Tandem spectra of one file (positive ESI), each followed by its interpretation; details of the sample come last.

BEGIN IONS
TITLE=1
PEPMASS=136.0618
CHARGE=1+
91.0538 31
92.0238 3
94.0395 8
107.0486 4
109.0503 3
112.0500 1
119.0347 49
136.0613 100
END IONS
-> Ion formula C5H6N5+; adduct and structure open. Likely class: Imidazopyrimidines. Observed at 162 s.
Peak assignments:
m/z 136.0613 precursor
m/z 119.0347 C5H3N4+ loss of NH3
m/z 109.0503 C4H5N4+ loss of HCN
m/z 94.0395 C4H4N3+ loss of CH2N2
m/z 92.0238 C4H2N3+ loss of CH4N2

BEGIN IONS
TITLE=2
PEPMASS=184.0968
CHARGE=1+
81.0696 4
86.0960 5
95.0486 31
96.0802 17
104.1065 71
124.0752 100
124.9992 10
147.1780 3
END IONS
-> Ion formula C9H14NO3+; adduct and structure open. May be an in-source fragment. Observed at 125 s.
Peak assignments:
m/z 124.0752 C7H10NO+ loss of C2H4O2
m/z 96.0802 C6H10N+ loss of C3H4O3
m/z 95.0486 C6H7O+ loss of C3H7NO2
m/z 86.0960 C5H12N+ loss of C4H2O3

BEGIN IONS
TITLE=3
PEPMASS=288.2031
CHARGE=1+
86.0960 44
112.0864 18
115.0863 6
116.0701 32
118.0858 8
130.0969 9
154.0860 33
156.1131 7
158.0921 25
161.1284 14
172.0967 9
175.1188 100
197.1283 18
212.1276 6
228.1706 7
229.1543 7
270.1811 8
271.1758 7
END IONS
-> [M+H]+ of C12H25N5O3. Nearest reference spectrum isoleucylarginine, CCC(C)C(N)C(=O)NC(CCCN=C(N)N)C(=O)O; the fit is partial, so an isomer is as likely. Observed at 163 s.
Peak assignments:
m/z 271.1758 C12H23N4O3+ loss of NH3
m/z 229.1543 C11H21N2O3+ loss of CH5N3
m/z 228.1706 C11H22N3O2+ loss of CH4N2O
m/z 175.1188 C6H15N4O2+
m/z 158.0921 C6H12N3O2+
m/z 156.1131 C7H14N3O+
m/z 130.0969 C5H12N3O+
m/z 116.0701 C5H10NO2+
m/z 115.0863 C5H11N2O+
m/z 112.0864 C5H10N3+
m/z 86.0960 C5H12N+

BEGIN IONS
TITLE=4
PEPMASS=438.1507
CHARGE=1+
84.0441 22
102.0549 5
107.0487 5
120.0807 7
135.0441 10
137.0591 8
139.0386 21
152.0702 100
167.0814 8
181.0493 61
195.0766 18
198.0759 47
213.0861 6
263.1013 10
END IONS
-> Ion formula C19H24N3O9+; adduct and structure open. Observed at 123 s.
Peak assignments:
m/z 263.1013 C13H15N2O4+
m/z 213.0861 C9H13N2O4+
m/z 198.0759 C9H12NO4+
m/z 195.0766 C9H11N2O3+
m/z 181.0493 C9H9O4+
m/z 167.0814 C8H11N2O2+
m/z 152.0702 C8H10NO2+
m/z 139.0386 C7H7O3+
m/z 137.0591 C8H9O2+
m/z 135.0441 C8H7O2+
m/z 120.0807 C8H10N+
m/z 107.0487 C7H7O+
m/z 102.0549 C4H8NO2+
m/z 84.0441 C4H6NO+

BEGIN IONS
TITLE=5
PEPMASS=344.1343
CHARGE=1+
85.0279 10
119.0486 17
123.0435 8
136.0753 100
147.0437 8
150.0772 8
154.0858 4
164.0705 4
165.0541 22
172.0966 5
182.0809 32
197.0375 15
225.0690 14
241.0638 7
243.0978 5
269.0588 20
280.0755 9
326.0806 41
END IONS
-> C15H22NO8+; most likely C15H21NO8 as [M+H]+. No structure assigned. Observed at 161 s.
Peak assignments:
m/z 182.0809 C9H12NO3+
m/z 172.0966 C8H14NO3+
m/z 165.0541 C9H9O3+
m/z 154.0858 C8H12NO2+
m/z 147.0437 C9H7O2+
m/z 136.0753 C8H10NO+
m/z 123.0435 C7H7O2+
m/z 119.0486 C8H7O+
m/z 85.0279 C4H5O2+
Structure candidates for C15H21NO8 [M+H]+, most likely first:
beta-Glucopyranosyl-O-tyrosine, NC(Cc1ccc(OC2OC(CO)C(O)C(O)C2O)cc1)C(=O)O 32%
O=C(O)C(Cc1ccc(O)cc1)NC1OC(CO)C(O)C(O)C1O 3%
other 65%

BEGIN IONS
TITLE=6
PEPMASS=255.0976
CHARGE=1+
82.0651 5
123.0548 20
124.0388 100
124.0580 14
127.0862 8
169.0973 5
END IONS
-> Ion formula C11H15N2O5+; adduct and structure open. Observed at 158 s.
Peak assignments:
m/z 169.0973 C8H13N2O2+ loss of C3H2O3
m/z 127.0862 C6H11N2O+
m/z 124.0388 C6H6NO2+
m/z 123.0548 C6H7N2O+
m/z 82.0651 C5H8N+

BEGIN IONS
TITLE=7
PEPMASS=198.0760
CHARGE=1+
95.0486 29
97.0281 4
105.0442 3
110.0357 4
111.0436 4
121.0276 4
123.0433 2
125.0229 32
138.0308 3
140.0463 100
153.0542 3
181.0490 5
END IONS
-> Ion formula C9H12NO4+; adduct and structure open. May be an in-source fragment. Co-elutes with scan 4, which gives this ion as a fragment: possibly formed in the source. Observed at 125 s.
Peak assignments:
m/z 181.0490 C9H9O4+ loss of NH3
m/z 140.0463 C7H8O3+•
m/z 125.0229 C6H5O3+ loss of C3H7NO
m/z 121.0276 C7H5O2+ loss of C2H7NO2
m/z 97.0281 C5H5O2+
m/z 95.0486 C6H7O+

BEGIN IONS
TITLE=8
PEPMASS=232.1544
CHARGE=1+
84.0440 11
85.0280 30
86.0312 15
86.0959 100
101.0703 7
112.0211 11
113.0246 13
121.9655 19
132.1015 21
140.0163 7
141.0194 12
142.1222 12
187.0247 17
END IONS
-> Ion formula C11H22NO4+; adduct and structure open. Likely class: Carboxylic acids and derivatives. Observed at 123 s.
Peak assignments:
m/z 142.1222 C8H16NO+ loss of C3H6O3
m/z 132.1015 C6H14NO2+
m/z 86.0959 C5H12N+
m/z 85.0280 C4H5O2+
m/z 84.0440 C4H6NO+

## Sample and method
Source: Sorghum bicolor
MS platform: Orbitrap Fusion
Preparation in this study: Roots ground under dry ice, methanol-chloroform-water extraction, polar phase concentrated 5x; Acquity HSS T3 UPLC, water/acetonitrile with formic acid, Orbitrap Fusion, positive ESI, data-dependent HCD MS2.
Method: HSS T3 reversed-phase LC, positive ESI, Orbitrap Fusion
Strain: accession PI29
Material: root
Study: Sorghum Root Metabolomics
